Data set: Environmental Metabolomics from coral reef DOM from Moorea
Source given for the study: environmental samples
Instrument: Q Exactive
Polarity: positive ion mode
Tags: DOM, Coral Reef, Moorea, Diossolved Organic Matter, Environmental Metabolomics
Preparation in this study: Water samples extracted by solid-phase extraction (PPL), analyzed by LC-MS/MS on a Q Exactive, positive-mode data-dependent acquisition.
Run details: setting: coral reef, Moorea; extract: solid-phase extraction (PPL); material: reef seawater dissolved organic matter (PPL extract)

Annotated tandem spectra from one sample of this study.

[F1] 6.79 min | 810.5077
81.070 | 61 <C6H9+>
87.044 | 800 <C4H7O2+>
89.060 | 1000 <C4H9O2+>
99.044 | 146 <C5H7O2+>
99.081 | 187 <C6H11O+>
117.091 | 47 <C6H13O2+>
131.071 | 404 <C6H11O3+>
133.086 | 870 <C6H13O3+>
143.107 | 96 <C8H15O2+>
175.098 | 133 <C8H15O4+>
177.112 | 241 <C8H17O4+>
Interpretation: Ion C36H76NO18+, likely [M+NH4]+ of C36H72O18; structure open.

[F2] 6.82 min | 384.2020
89.060 | 264 <C4H9O2+>
99.044 | 289 <C5H7O2+>
229.123 | 273
243.138 | 345 <C16H19O2+>
271.133 | 429 <C17H19O3+>
289.144 | 577 <C17H21O4+ loss of C2H9NO3>
303.159 | 452 <C18H23O4+ loss of CH7NO3>
307.154 | 277 <C17H23O5+ loss of C2H7NO2>
317.139 | 448 <C18H21O5+ loss of CH9NO2>
321.170 | 487 <C18H25O5+ loss of CH5NO2>
331.154 | 389 <C19H23O5+ loss of 2 H2O + NH3>
335.149 | 507 <C18H23O6+ loss of CH7NO>
349.165 | 1000 <C19H25O6+ loss of H2O + NH3>
367.176 | 639 <C19H27O7+ loss of NH3>
Interpretation: Ion C19H30NO7+, likely [M+NH4]+ of C19H26O7; structure open.

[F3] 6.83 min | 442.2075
117.055 | 1000 <C5H9O3+>
287.128 | 444
301.144 | 452 <C18H21O4+>
315.123 | 358 <C18H19O5+>
329.138 | 529 <C19H21O5+>
347.149 | 636 <C19H23O6+ loss of C2H9NO3>
361.165 | 512 <C20H25O6+ loss of CH7NO3>
365.160 | 419 <C19H25O7+ loss of C2H7NO2>
375.143 | 696 <C20H23O7+ loss of CH9NO2>
379.176 | 392 <C20H27O7+ loss of CH5NO2>
389.202 | 365
393.152 | 507
407.166 | 743
425.178 | 442
Interpretation: Ion C21H32NO9+, likely [M+NH4]+ of C21H28O9; structure open.

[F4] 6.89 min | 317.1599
101.024 | 88 <C4H5O3+>
111.008 | 46 <C5H3O3+>
119.034 | 68 <C4H7O4+>
129.018 | 1000 <C5H5O4+>
139.003 | 261
143.034 | 660 <C6H7O4+>
157.014 | 283 <C6H5O5+>
171.029 | 388 <C7H7O5+>
183.066 | 354 <C9H11O4+>
185.081 | 590 <C9H13O4+>
215.090 | 61
217.107 | 84 <C10H17O5+>
299.149 | 84 <C15H23O6+ loss of H2O>
Interpretation: Composition C15H25O7+; not identified further. Class: Carboxylic acids and derivatives.

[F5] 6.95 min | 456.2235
283.133 | 523
301.143 | 607
315.159 | 483 <C19H23O4+>
329.139 | 633 <C19H21O5+>
343.155 | 881 <C20H23O5+>
347.149 | 540 <C19H23O6+>
361.165 | 689 <C20H25O6+ loss of C2H9NO3>
371.149 | 527 <C21H23O6+ loss of CH11NO3>
375.184 | 477
389.159 | 811 <C21H25O7+ loss of CH9NO2>
403.171 | 614
407.173 | 722
421.188 | 1000 <C22H29O8+ loss of H2O + NH3>
439.203 | 481
Interpretation: Composition C22H34NO9+; not identified further.

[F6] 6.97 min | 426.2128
229.123 | 312 <C15H17O2+>
271.133 | 363
285.149 | 403 <C18H21O3+>
299.128 | 378 <C18H19O4+>
313.144 | 541 <C19H21O4+>
331.154 | 760 <C19H23O5+ loss of C2H9NO3>
345.170 | 543 <C20H25O5+ loss of CH7NO3>
349.165 | 306 <C19H25O6+ loss of C2H7NO2>
359.150 | 571 <C20H23O6+ loss of CH9NO2>
363.182 | 418 <C20H27O6+ loss of CH5NO2>
373.164 | 478 <C21H25O6+ loss of 2 H2O + NH3>
377.160 | 578 <C20H25O7+ loss of CH7NO>
391.175 | 1000 <C21H27O7+ loss of H2O + NH3>
409.188 | 669 <C21H29O8+ loss of NH3>
Interpretation: Ion C21H32NO8+, likely [M+NH4]+ of C21H28O8; structure open.

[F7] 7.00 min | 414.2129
241.124 | 400
259.133 | 399
273.149 | 466 <C17H21O3+>
287.128 | 434 <C17H19O4+>
301.144 | 750 <C18H21O4+>
319.154 | 812 <C18H23O5+ loss of C2H9NO3>
329.139 | 481 <C19H21O5+ loss of CH11NO3>
333.170 | 523 <C19H25O5+ loss of CH7NO3>
347.149 | 709 <C19H23O6+ loss of CH9NO2>
351.181 | 411 <C19H27O6+ loss of CH5NO2>
361.165 | 522 <C20H25O6+ loss of 2 H2O + NH3>
365.160 | 858 <C19H25O7+ loss of CH7NO>
379.176 | 1000 <C20H27O7+ loss of H2O + NH3>
397.189 | 454
Interpretation: Composition C20H32NO8+; not identified further.

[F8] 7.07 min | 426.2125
178.966 | 323
253.123 | 273
285.149 | 366 <C18H21O3+>
299.128 | 294 <C18H19O4+>
313.144 | 501 <C19H21O4+>
317.138 | 268 <C18H21O5+>
331.154 | 592 <C19H23O5+ loss of C2H9NO3>
345.170 | 472 <C20H25O5+ loss of CH7NO3>
359.149 | 491 <C20H23O6+ loss of CH9NO2>
363.181 | 456 <C20H27O6+ loss of CH5NO2>
373.165 | 457 <C21H25O6+ loss of 2 H2O + NH3>
377.160 | 530 <C20H25O7+ loss of CH7NO>
391.176 | 1000 <C21H27O7+ loss of H2O + NH3>
409.187 | 571 <C21H29O8+ loss of NH3>
Interpretation: Ion C21H32NO8+, likely [M+NH4]+ of C21H28O8; structure open.

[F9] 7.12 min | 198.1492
85.065 | 48 <C5H9O+>
88.112 | 112 <C5H14N+>
107.086 | 47 <C8H11+ loss of C3H9NO2>
152.144 | 44 <C10H18N+ loss of CH2O2>
169.960 | 55
170.154 | 1000 <C10H20NO+ loss of CO>
198.149 | 320 <C11H20NO2+ precursor>
Interpretation: Composition C11H20NO2+; not identified further. Possibly formed in the source.

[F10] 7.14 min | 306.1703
93.071 | 108
147.044 | 73 <C9H7O2+>
151.076 | 101 <C9H11O2+>
193.159 | 139 <C13H21O+>
197.133 | 69 <C15H17+>
207.117 | 79 <C16H15+ loss of CH9NO4>
215.144 | 72 <C15H19O+ loss of C2H5NO3>
221.154 | 209 <C14H21O2+ loss of C3H3NO2>
225.128 | 324 <C16H17O+ loss of CH7NO3>
239.165 | 116 <C14H23O3+ loss of C3HNO>
243.138 | 251 <C16H19O2+ loss of CH5NO2>
271.133 | 273 <C17H19O3+ loss of H2O + NH3>
289.144 | 1000 <C17H21O4+ loss of NH3>
306.169 | 69 <C17H24NO4+ precursor>
Interpretation: Ion C17H24NO4+, likely [M+NH4]+ of C17H20O4; structure open.

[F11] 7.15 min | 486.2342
81.070 | 177 <C6H9+>
87.044 | 407 <C4H7O2+>
89.060 | 276 <C4H9O2+>
99.044 | 525 <C5H7O2+>
103.076 | 258 <C5H11O2+>
117.055 | 1000 <C5H9O3+>
117.091 | 286 <C6H13O2+>
131.070 | 363 <C6H11O3+>
143.107 | 229 <C8H15O2+>
359.150 | 168 <C20H23O6+>
373.165 | 172 <C21H25O6+>
401.156 | 172
419.169 | 246 <C22H27O8+ loss of CH9NO2>
437.181 | 191 <C22H29O9+ loss of CH7NO>
Interpretation: Ion C23H36NO10+, likely [M+NH4]+ of C23H32O10; structure open.

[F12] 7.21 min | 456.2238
99.044 | 339 <C5H7O2+>
100.112 | 267
117.055 | 330 <C5H9O3+>
131.071 | 177 <C6H11O3+>
141.091 | 226 <C8H13O2+>
170.154 | 658 <C10H20NO+>
182.154 | 261 <C11H20NO+>
198.149 | 885 <C11H20NO2+>
210.149 | 1000 <C12H20NO2+>
259.202 | 302
361.165 | 214 <C20H25O6+ loss of C2H9NO3>
389.160 | 255 <C21H25O7+ loss of CH9NO2>
407.172 | 228 <C21H27O8+ loss of CH7NO>
421.186 | 273 <C22H29O8+ loss of H2O + NH3>
Interpretation: Composition C22H34NO9+; not identified further.
